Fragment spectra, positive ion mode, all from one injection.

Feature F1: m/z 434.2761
(69.0342 21) (C4H5O+), (70.0660 65), (71.0499 20) (C4H7O+), (72.0815 19), (81.0342 19) (C5H5O+),
(81.0707 41) (C6H9+), (85.0292 44) (C4H5O2+), (86.0971 29), (91.0551 24) (C7H7+), (93.0707 50) (C7H9+),
(95.0863 21) (C7H11+), (97.0293 23) (C5H5O2+), (105.0705 36) (C8H9+), (107.0498 60) (C7H7O+), (107.0862 25) (C8H11+),
(109.0289 16) (C6H5O2+), (109.1020 26) (C8H13+), (116.0709 17), (119.0860 16) (C9H11+), (121.1016 18) (C9H13+),
(123.1174 24) (C9H15+), (127.0394 35) (C6H7O3+), (133.1017 94) (C10H13+), (135.1171 18) (C10H15+), (136.0762 54),
(145.1018 22) (C11H13+), (151.1125 21) (C10H15O+), (167.0704 26) (C9H11O3+), (181.0499 33) (C9H9O4+), (195.1020 94) (C11H15O3+),
(201.1648 34) (C15H21+), (219.1746 100) (C15H23O+), (233.0812 43) (C13H13O4+), (237.1855 60) (C15H25O2+), (335.1356 16),
(417.1563 16)
Identity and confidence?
The ion is C21H40NO8+. (p = 0.99). RT 551 s.

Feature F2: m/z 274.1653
(55.0551 4), (56.0504 5) (C3H6N+), (57.0344 9) (C3H5O+), (67.0551 59) (C5H7+), (69.0344 10) (C4H5O+),
(69.0707 4) (C5H9+), (71.0501 7) (C4H7O+), (74.0609 20) (C3H8NO+), (79.0549 3), (81.0707 12) (C6H9+),
(83.0863 8) (C6H11+), (85.0654 4), (86.0606 4) (C4H8NO+), (91.0549 10) (C7H7+), (93.0705 9) (C7H9+),
(95.0862 14) (C7H11+), (102.0557 17) (C4H8NO2+), (103.0546 4) (C8H7+), (105.0703 4), (107.0861 4),
(109.1019 100) (C8H13+), (119.0861 15) (C9H11+), (120.0661 31) (C4H10NO3+), (121.1017 3), (127.0395 5) (C6H7O3+),
(131.0496 45) (C9H7O+), (137.0964 11) (C9H13O+), (155.1071 18) (C9H15O2+), (171.0449 3), (173.1178 90) (C9H17O3+),
(211.1339 3), (221.1540 5), (229.1436 3), (239.1644 4), (256.1551 5) (C13H22NO4+),
(274.1664 4) (C13H24NO5+ precursor)
What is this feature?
Ion C13H24NO5+, likely [M+H]+ of C13H23NO5; structure open. (p = 0.91). RT 553 s.
Ranked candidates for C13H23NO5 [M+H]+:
  CC(O)C(NC(=O)CCCCCCCC=O)C(=O)O (in silico) 13%
  CC(=O)CCCCCCC(=O)NC(C(=O)O)C(C)O (in silico) 4%
  none of these 83%

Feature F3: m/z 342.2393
(70.0660 100) (C4H8N+), (71.0693 5), (85.0292 4) (C4H5O2+), (86.0972 22) (C5H12N+), (107.0496 4),
(116.0712 5) (C5H10NO2+), (132.1021 5) (C6H14NO2+), (137.0602 11) (C8H9O2+), (175.0759 11) (C11H11O2+), (183.1503 7) (C10H19N2O+),
(211.1448 10) (C11H19N2O2+), (229.1555 53) (C11H21N2O3+), (230.1589 7), (324.2182 3), (342.2382 37) (C17H32N3O4+ precursor)
Annotation?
[M+H]+ of C17H31N3O4: diprotin A, CCC(C)C(N)C(=O)N1CCCC1C(=O)NC(C(=O)O)C(C)CC, or an isomer much like it. (p = 0.95). RT 552 s.
Ranked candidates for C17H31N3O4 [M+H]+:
  diprotin A, CCC(C)C(N)C(=O)N1CCCC1C(=O)NC(C(=O)O)C(C)CC 7%
  Leu-Pro-Ile, CCC(C)C(NC(=O)C1CCCN1C(=O)C(N)CC(C)C)C(=O)O 4%
  Ile-Pro-Leu, CCC(C)C(N)C(=O)N1CCCC1C(=O)NC(CC(C)C)C(=O)O 4%
  none of these 85%

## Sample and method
Source: Cyrtopodium glutiniferum
Mass spectrometer: Q Exactive Plus
Preparation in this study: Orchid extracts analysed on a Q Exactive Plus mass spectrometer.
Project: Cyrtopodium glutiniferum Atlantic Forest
